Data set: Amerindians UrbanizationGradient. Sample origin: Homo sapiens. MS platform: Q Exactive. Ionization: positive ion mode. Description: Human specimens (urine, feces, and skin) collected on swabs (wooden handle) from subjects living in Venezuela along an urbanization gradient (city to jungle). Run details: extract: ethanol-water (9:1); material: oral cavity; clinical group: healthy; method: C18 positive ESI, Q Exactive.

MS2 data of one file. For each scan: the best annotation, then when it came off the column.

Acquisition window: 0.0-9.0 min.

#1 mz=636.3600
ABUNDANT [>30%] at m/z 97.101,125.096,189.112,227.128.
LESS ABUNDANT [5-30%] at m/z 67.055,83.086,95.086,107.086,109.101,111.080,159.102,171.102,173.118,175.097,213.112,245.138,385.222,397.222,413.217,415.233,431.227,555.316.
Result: Ion C30H54NO13+, likely [M+NH4]+ of C30H50O13; structure open. Eluted at 271 s.
Annotated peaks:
67.055 = C5H7+
83.086 = C6H11+
95.086 = C7H11+
97.101 = C7H13+
107.086 = C8H11+
109.101 = C8H13+
111.080 = C7H11O+
159.102 = C8H15O3+
171.102 = C9H15O3+
173.118 = C9H17O3+
175.097 = C8H15O4+
189.112 = C9H17O4+
213.112 = C11H17O4+
227.128 = C12H19O4+
245.138 = C12H21O5+
385.222 = C20H33O7+
397.222 = C21H33O7+
413.217 = C21H33O8+
415.233 = C21H35O8+
431.227 = C21H35O9+
555.316 = C29H47O10+ (CH7NO3 lost)

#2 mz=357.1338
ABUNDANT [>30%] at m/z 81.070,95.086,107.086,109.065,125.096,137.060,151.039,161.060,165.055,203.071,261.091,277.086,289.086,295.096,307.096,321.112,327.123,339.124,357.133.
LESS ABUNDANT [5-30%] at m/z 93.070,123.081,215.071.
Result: Ion formula probably C20H21O6+. Eluted at 206 s.
Annotated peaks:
81.070 = C6H9+
93.070 = C7H9+
95.086 = C7H11+
107.086 = C8H11+
109.065 = C7H9O+
137.060 = C8H9O2+
151.039 = C8H7O3+
161.060 = C10H9O2+ (C10H12O4 lost)
165.055 = C9H9O3+ (C11H12O3 lost)
203.071 = C12H11O3+ (C8H10O3 lost)
215.071 = C13H11O3+ (C7H10O3 lost)
261.091 = C18H13O2+ (C2H8O4 lost)
277.086 = C18H13O3+ (C2H8O3 lost)
289.086 = C19H13O3+ (CH8O3 lost)
295.096 = C18H15O4+ (C2H6O2 lost)
307.096 = C19H15O4+ (CH6O2 lost)
321.112 = C20H17O4+ (2 H2O lost)
327.123 = C19H19O5+ (CH2O lost)
339.124 = C20H19O5+ (H2O lost)
357.133 = precursor

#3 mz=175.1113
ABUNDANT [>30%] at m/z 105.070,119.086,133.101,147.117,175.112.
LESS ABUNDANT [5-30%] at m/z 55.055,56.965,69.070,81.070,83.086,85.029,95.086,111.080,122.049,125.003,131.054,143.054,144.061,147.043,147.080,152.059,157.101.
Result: Composition C12H15O+; not identified further. Eluted at 132 s.
Annotated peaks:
55.055 = C4H7+ (C8H8O lost)
69.070 = C5H9+ (C7H6O lost)
81.070 = C6H9+ (C6H6O lost)
83.086 = C6H11+ (C6H4O lost)
95.086 = C7H11+ (C5H4O lost)
105.070 = C8H9+ (C4H6O lost)
111.080 = C7H11O+ (C5H4 lost)
119.086 = C9H11+ (C3H4O lost)
147.080 = C10H11O+ (C2H4 lost)
147.117 = C11H15+ (CO lost)
157.101 = C12H13+ (H2O lost)
175.112 = precursor

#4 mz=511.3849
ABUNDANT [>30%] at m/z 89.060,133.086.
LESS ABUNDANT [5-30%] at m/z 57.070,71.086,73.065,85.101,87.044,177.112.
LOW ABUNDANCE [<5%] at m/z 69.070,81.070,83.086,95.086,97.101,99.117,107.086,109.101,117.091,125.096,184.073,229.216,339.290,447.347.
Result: Ion C26H55O9+, likely [M+H]+ of C26H54O9; structure open. Likely class: Organooxygen compounds. Eluted at 310 s.
Structure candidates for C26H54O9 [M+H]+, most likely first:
CCCCCCCCCCOCCOCCOCCOCCOCCOCCOCCOCCO: 0.43
other: 0.57
Annotated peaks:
57.070 = C4H9+
71.086 = C5H11+
73.065 = C4H9O+
83.086 = C6H11+
85.101 = C6H13+
87.044 = C4H7O2+
89.060 = C4H9O2+
117.091 = C6H13O2+
177.112 = C8H17O4+

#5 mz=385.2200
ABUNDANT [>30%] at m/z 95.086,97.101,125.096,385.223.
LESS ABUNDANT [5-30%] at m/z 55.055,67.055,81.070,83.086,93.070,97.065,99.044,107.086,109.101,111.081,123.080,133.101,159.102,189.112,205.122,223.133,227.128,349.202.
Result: Composition C20H33O7+; not identified further. This ion alone may not settle the call. Eluted at 237 s.
Annotated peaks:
55.055 = C4H7+
67.055 = C5H7+
81.070 = C6H9+
83.086 = C6H11+
93.070 = C7H9+
95.086 = C7H11+
97.065 = C6H9O+
97.101 = C7H13+
99.044 = C5H7O2+
107.086 = C8H11+
109.101 = C8H13+
111.081 = C7H11O+
159.102 = C8H15O3+
189.112 = C9H17O4+ (C11H16O3 lost)
205.122 = C13H17O2+ (C7H16O5 lost)
223.133 = C13H19O3+ (C7H14O4 lost)
227.128 = C12H19O4+ (C8H14O3 lost)
349.202 = C20H29O5+ (2 H2O lost)
385.223 = precursor

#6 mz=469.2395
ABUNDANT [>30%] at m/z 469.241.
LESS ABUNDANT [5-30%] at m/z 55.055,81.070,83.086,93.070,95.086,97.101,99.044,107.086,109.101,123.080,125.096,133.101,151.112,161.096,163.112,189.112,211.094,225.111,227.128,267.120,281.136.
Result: Ion C22H38NaO9+, likely [M+Na]+ of C22H38O9; structure open. Eluted at 251 s.
Annotated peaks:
55.055 = C4H7+
81.070 = C6H9+
83.086 = C6H11+
93.070 = C7H9+
95.086 = C7H11+
97.101 = C7H13+
99.044 = C5H7O2+
107.086 = C8H11+
109.101 = C8H13+
151.112 = C10H15O+
161.096 = C11H13O+
163.112 = C11H15O+
189.112 = C9H17O4+
211.094 = C9H16NaO4+
225.111 = C10H18NaO4+
227.128 = C12H19O4+
267.120 = C12H20NaO5+
281.136 = C13H22NaO5+ (C9H16O4 lost)
469.241 = precursor

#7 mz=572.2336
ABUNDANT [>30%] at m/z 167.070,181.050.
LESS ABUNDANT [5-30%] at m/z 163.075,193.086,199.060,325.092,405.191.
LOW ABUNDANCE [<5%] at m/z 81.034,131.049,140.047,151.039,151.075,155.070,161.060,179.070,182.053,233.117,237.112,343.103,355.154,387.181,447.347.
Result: Ion C26H38NO13+, likely [M+NH4]+ of C26H34O13; structure open. Eluted at 155 s.
Annotated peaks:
155.070 = C8H11O3+
161.060 = C10H9O2+
163.075 = C10H11O2+
167.070 = C9H11O3+
181.050 = C9H9O4+
193.086 = C11H13O3+
199.060 = C9H11O5+
325.092 = C15H17O8+
343.103 = C15H19O9+
405.191 = C22H29O7+ (C4H9NO6 lost)

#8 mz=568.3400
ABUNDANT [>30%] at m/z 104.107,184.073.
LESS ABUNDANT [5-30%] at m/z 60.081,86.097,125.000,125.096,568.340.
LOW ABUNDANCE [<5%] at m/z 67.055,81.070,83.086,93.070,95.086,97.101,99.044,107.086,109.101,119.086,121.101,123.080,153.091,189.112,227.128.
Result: [M+H]+ of LPC 22:6, C30H50NO7P (rule-based lipid annotation). The chain is known only by its carbons and double bonds. Eluted at 303 s.
Annotated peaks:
60.081 = C3H10N+
86.097 = C5H12N+
97.101 = C7H13+
104.107 = C5H14NO+
125.000 = C2H6O4P+
184.073 = C5H15NO4P+
568.340 = precursor

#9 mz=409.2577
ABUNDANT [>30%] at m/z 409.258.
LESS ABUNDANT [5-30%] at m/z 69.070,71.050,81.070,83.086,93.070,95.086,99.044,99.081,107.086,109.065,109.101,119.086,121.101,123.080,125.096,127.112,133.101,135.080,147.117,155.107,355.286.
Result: Composition C21H38NaO6+; not identified further. This ion alone may not settle the call. Eluted at 279 s.
Annotated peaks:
69.070 = C5H9+
71.050 = C4H7O+
81.070 = C6H9+
83.086 = C6H11+
93.070 = C7H9+
95.086 = C7H11+
99.044 = C5H7O2+
99.081 = C6H11O+
107.086 = C8H11+
109.065 = C7H9O+
109.101 = C8H13+
119.086 = C9H11+
127.112 = C8H15O+
147.117 = C11H15+
155.107 = C9H15O2+
409.258 = precursor

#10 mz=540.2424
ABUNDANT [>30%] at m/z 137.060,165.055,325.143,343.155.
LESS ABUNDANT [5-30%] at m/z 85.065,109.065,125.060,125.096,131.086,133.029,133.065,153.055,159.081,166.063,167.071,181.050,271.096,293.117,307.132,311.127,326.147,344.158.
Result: Ion C26H38NO11+, likely [M+NH4]+ of C26H34O11; structure open. Eluted at 198 s.
Annotated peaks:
85.065 = C5H9O+
109.065 = C7H9O+
125.060 = C7H9O2+
131.086 = C10H11+
133.029 = C8H5O2+
133.065 = C9H9O+
137.060 = C8H9O2+
153.055 = C8H9O3+
159.081 = C11H11O+
165.055 = C9H9O3+
166.063 = C9H10O3+•
167.071 = C9H11O3+
181.050 = C9H9O4+
271.096 = C16H15O4+
293.117 = C19H17O3+
343.155 = C20H23O5+ (C6H15NO6 lost)

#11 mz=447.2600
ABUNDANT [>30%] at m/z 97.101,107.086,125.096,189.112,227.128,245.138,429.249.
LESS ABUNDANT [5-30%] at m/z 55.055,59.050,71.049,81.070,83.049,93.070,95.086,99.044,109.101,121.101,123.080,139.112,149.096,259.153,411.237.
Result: Ion C22H39O9+, likely [M+H]+ of C22H38O9; structure open. Eluted at 234 s.
Annotated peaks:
55.055 = C4H7+
59.050 = C3H7O+
71.049 = C4H7O+
81.070 = C6H9+
83.049 = C5H7O+
93.070 = C7H9+
95.086 = C7H11+
97.101 = C7H13+
99.044 = C5H7O2+
107.086 = C8H11+
109.101 = C8H13+
139.112 = C9H15O+
189.112 = C9H17O4+
227.128 = C12H19O4+
245.138 = C12H21O5+
259.153 = C13H23O5+ (C9H16O4 lost)
411.237 = C22H35O7+ (2 H2O lost)
429.249 = C22H37O8+ (H2O lost)

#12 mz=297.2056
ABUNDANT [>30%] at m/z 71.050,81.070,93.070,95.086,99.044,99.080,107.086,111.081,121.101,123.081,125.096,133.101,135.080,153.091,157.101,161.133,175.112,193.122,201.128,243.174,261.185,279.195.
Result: Composition C17H29O4+; not identified further. Eluted at 174 s.
Annotated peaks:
71.050 = C4H7O+
81.070 = C6H9+
93.070 = C7H9+
95.086 = C7H11+
99.044 = C5H7O2+ (C12H22O2 lost)
99.080 = C6H11O+ (C11H18O3 lost)
107.086 = C8H11+ (C9H18O4 lost)
111.081 = C7H11O+ (C10H18O3 lost)
153.091 = C9H13O2+ (C8H16O2 lost)
157.101 = C12H13+ (C5H16O4 lost)
161.133 = C12H17+ (C5H12O4 lost)
193.122 = C12H17O2+ (C5H12O2 lost)
201.128 = C14H17O+ (C3H12O3 lost)
243.174 = C17H23O+ (3 H2O lost)
261.185 = C17H25O2+ (2 H2O lost)
279.195 = C17H27O3+ (H2O lost)

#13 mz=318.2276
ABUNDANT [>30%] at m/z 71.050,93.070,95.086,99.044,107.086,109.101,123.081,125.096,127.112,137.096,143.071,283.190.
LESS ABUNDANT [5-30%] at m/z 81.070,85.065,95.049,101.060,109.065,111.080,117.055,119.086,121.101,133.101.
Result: Ion C16H32NO5+, likely [M+NH4]+ of C16H28O5; structure open. Eluted at 195 s.
Annotated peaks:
71.050 = C4H7O+
81.070 = C6H9+
85.065 = C5H9O+
93.070 = C7H9+
95.049 = C6H7O+
95.086 = C7H11+
99.044 = C5H7O2+
101.060 = C5H9O2+
107.086 = C8H11+
109.065 = C7H9O+
109.101 = C8H13+
111.080 = C7H11O+
117.055 = C5H9O3+
119.086 = C9H11+ (C7H21NO5 lost)
127.112 = C8H15O+ (C8H17NO4 lost)
137.096 = C9H13O+ (C7H19NO4 lost)
143.071 = C7H11O3+ (C9H21NO2 lost)
283.190 = C16H27O4+ (H2O + NH3 lost)

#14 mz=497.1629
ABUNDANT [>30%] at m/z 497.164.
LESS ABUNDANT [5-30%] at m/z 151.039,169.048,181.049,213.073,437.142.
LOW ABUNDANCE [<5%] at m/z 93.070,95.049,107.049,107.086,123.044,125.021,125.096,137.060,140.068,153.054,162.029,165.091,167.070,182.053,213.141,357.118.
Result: Ion C21H30NaO12+, likely [M+Na]+ of C21H30O12; structure open. Eluted at 166 s.
Annotated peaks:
93.070 = C7H9+
95.049 = C6H7O+
107.049 = C7H7O+
107.086 = C8H11+
123.044 = C7H7O2+
125.021 = C4H6NaO3+
137.060 = C8H9O2+
151.039 = C8H7O3+
165.091 = C10H13O2+
167.070 = C9H11O3+
169.048 = C6H10NaO4+
181.049 = C9H9O4+
213.073 = C8H14NaO5+
357.118 = C16H21O9+ (C5H9NaO3 lost)
437.142 = C19H26NaO10+ (C2H4O2 lost)
497.164 = precursor

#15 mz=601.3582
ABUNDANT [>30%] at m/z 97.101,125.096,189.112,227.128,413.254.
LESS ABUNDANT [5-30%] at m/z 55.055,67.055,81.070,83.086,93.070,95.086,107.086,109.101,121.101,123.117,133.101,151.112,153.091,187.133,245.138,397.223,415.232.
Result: Composition C31H53O11+; not identified further. This ion alone may not settle the call. Eluted at 304 s.
Annotated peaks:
55.055 = C4H7+
67.055 = C5H7+
81.070 = C6H9+
83.086 = C6H11+
93.070 = C7H9+
95.086 = C7H11+
97.101 = C7H13+
107.086 = C8H11+
109.101 = C8H13+
123.117 = C9H15+
151.112 = C10H15O+
153.091 = C9H13O2+
187.133 = C10H19O3+
189.112 = C9H17O4+
227.128 = C12H19O4+
245.138 = C12H21O5+
397.223 = C21H33O7+
413.254 = C22H37O7+ (C9H16O4 lost)
415.232 = C21H35O8+ (C10H18O3 lost)

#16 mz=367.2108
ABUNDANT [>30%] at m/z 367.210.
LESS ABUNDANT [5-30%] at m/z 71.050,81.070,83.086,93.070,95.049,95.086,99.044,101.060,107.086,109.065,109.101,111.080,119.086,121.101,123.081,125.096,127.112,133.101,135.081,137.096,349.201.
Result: Ion formula probably C20H31O6+. Eluted at 221 s.
Annotated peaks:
71.050 = C4H7O+
81.070 = C6H9+
83.086 = C6H11+
93.070 = C7H9+
95.049 = C6H7O+
95.086 = C7H11+
99.044 = C5H7O2+
101.060 = C5H9O2+
107.086 = C8H11+
109.065 = C7H9O+
109.101 = C8H13+
111.080 = C7H11O+
119.086 = C9H11+
127.112 = C8H15O+
137.096 = C9H13O+
349.201 = C20H29O5+ (H2O lost)
367.210 = precursor

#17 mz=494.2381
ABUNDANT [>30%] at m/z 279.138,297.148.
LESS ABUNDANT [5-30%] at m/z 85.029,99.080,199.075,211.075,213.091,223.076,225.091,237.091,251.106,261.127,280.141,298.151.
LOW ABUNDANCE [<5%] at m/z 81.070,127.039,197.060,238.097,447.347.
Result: Ion C25H36NO9+, likely [M+NH4]+ of C25H32O9; structure open. Eluted at 177 s.
Annotated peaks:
85.029 = C4H5O2+
99.080 = C6H11O+
199.075 = C13H11O2+
211.075 = C14H11O2+
213.091 = C14H13O2+
223.076 = C15H11O2+
225.091 = C15H13O2+
237.091 = C16H13O2+
251.106 = C17H15O2+
261.127 = C19H17O+
297.148 = C19H21O3+ (C6H15NO6 lost)

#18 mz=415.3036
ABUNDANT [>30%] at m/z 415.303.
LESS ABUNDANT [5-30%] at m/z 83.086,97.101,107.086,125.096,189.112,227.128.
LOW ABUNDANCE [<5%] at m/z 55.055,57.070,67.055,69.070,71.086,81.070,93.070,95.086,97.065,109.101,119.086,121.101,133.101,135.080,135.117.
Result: Formula only (level 4): C23H42O6, [M+H]+. Eluted at 320 s.
Annotated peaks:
55.055 = C4H7+
57.070 = C4H9+
67.055 = C5H7+
69.070 = C5H9+
71.086 = C5H11+
81.070 = C6H9+
83.086 = C6H11+
93.070 = C7H9+
95.086 = C7H11+
97.065 = C6H9O+
97.101 = C7H13+
107.086 = C8H11+
109.101 = C8H13+
119.086 = C9H11+
135.117 = C10H15+
189.112 = C9H17O4+
227.128 = C12H19O4+ (C11H24O2 lost)
415.303 = precursor

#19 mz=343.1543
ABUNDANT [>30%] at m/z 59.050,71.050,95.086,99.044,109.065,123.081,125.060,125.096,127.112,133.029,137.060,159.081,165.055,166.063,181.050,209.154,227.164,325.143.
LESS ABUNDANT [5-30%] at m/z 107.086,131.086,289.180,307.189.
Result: Composition C20H23O5+; not identified further. Eluted at 198 s.
Annotated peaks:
59.050 = C3H7O+
71.050 = C4H7O+
95.086 = C7H11+
99.044 = C5H7O2+
107.086 = C8H11+
109.065 = C7H9O+
125.060 = C7H9O2+
127.112 = C8H15O+
131.086 = C10H11+
133.029 = C8H5O2+
137.060 = C8H9O2+
159.081 = C11H11O+ (C9H12O4 lost)
165.055 = C9H9O3+ (C11H14O2 lost)
166.063 = C9H10O3+•
181.050 = C9H9O4+ (C11H14O lost)
325.143 = C20H21O4+ (H2O lost)

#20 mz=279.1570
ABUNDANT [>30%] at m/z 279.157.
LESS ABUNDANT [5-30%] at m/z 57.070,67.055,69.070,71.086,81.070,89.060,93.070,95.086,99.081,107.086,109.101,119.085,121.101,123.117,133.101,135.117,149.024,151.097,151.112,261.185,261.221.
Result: Ion C14H24NaO4+, likely [M+Na]+ of C14H24O4; structure open. This ion alone may not settle the call. Eluted at 282 s.
Annotated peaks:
57.070 = C4H9+
67.055 = C5H7+
69.070 = C5H9+
71.086 = C5H11+
81.070 = C6H9+ (C8H15NaO4 lost)
93.070 = C7H9+ (C7H15NaO4 lost)
95.086 = C7H11+ (C7H13NaO4 lost)
99.081 = C6H11O+ (C8H13NaO3 lost)
107.086 = C8H11+ (C6H13NaO4 lost)
109.101 = C8H13+ (C6H11NaO4 lost)
119.085 = C9H11+ (C5H13NaO4 lost)
123.117 = C9H15+ (C5H9NaO4 lost)
135.117 = C10H15+ (C4H9NaO4 lost)
151.097 = C6H15O4+ (C8H9Na lost)
151.112 = C10H15O+ (C4H9NaO3 lost)
279.157 = precursor

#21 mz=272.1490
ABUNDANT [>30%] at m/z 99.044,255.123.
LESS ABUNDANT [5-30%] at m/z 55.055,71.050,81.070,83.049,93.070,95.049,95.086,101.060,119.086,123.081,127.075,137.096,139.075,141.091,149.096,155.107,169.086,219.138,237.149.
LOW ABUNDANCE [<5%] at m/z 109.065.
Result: Ion formula probably C13H22NO5+. Eluted at 183 s.
Annotated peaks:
55.055 = C4H7+
71.050 = C4H7O+
81.070 = C6H9+ (C7H13NO5 lost)
83.049 = C5H7O+ (C8H15NO4 lost)
93.070 = C7H9+ (C6H13NO5 lost)
95.049 = C6H7O+ (C7H15NO4 lost)
95.086 = C7H11+ (C6H11NO5 lost)
99.044 = C5H7O2+ (C8H15NO3 lost)
101.060 = C5H9O2+ (C8H13NO3 lost)
109.065 = C7H9O+ (C6H13NO4 lost)
119.086 = C9H11+ (C4H11NO5 lost)
127.075 = C7H11O2+ (C6H11NO3 lost)
137.096 = C9H13O+ (C4H9NO4 lost)
139.075 = C8H11O2+ (C5H11NO3 lost)
141.091 = C8H13O2+ (C5H9NO3 lost)
155.107 = C9H15O2+ (C4H7NO3 lost)
169.086 = C9H13O3+ (C4H9NO2 lost)
255.123 = C13H19O5+ (NH3 lost)

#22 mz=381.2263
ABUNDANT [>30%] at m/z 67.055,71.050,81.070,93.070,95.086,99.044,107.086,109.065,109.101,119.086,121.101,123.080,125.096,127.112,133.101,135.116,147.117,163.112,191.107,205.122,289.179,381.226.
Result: Ion formula probably C21H33O6+. Eluted at 246 s.
Annotated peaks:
67.055 = C5H7+
71.050 = C4H7O+
81.070 = C6H9+
93.070 = C7H9+
95.086 = C7H11+
99.044 = C5H7O2+
107.086 = C8H11+
109.065 = C7H9O+
109.101 = C8H13+
119.086 = C9H11+
127.112 = C8H15O+
135.116 = C10H15+
147.117 = C11H15+
163.112 = C11H15O+
191.107 = C12H15O2+ (C9H18O4 lost)
205.122 = C13H17O2+ (C8H16O4 lost)
289.179 = C18H25O3+ (C3H8O3 lost)
381.226 = precursor

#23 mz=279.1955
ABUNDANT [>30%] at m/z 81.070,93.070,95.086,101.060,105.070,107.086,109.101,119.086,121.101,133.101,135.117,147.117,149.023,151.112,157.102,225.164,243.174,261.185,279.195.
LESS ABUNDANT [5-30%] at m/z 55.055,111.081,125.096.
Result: Level 3: related to FA 18:4, with +O -CH2 (+1.9793 Da). (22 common, 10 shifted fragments) Ion C17H27O3+, neutral C17H26O3. Treat the relationship as a lead only. Eluted at 231 s.
Annotated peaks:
55.055 = C4H7+
81.070 = C6H9+ (C11H18O3 lost)
93.070 = C7H9+ (C10H18O3 lost)
95.086 = C7H11+ (C10H16O3 lost)
101.060 = C5H9O2+ (C12H18O lost)
105.070 = C8H9+ (C9H18O3 lost)
107.086 = C8H11+ (C9H16O3 lost)
109.101 = C8H13+ (C9H14O3 lost)
111.081 = C7H11O+ (C10H16O2 lost)
119.086 = C9H11+ (C8H16O3 lost)
135.117 = C10H15+ (C7H12O3 lost)
147.117 = C11H15+ (C6H12O3 lost)
151.112 = C10H15O+ (C7H12O2 lost)
261.185 = C17H25O2+ (H2O lost)
279.195 = precursor

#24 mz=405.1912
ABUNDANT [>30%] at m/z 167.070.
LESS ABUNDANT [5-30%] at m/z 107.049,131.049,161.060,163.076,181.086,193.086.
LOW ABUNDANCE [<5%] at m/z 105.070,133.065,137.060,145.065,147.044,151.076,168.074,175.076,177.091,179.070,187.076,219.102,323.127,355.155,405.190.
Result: Composition C22H29O7+; not identified further. Eluted at 157 s.
Annotated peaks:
107.049 = C7H7O+
131.049 = C9H7O+
133.065 = C9H9O+
151.076 = C9H11O2+
161.060 = C10H9O2+
163.076 = C10H11O2+
167.070 = C9H11O3+
181.086 = C10H13O3+
193.086 = C11H13O3+
405.190 = precursor

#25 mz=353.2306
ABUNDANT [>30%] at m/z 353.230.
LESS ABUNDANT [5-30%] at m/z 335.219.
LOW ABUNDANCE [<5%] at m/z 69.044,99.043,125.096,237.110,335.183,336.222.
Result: Ion C18H34NaO5+, likely [M+Na]+ of C18H34O5; structure open. Eluted at 167 s.
Annotated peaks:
237.110 = C11H18NaO4+ (C7H16O lost)
335.219 = C18H32NaO4+ (H2O lost)
353.230 = precursor
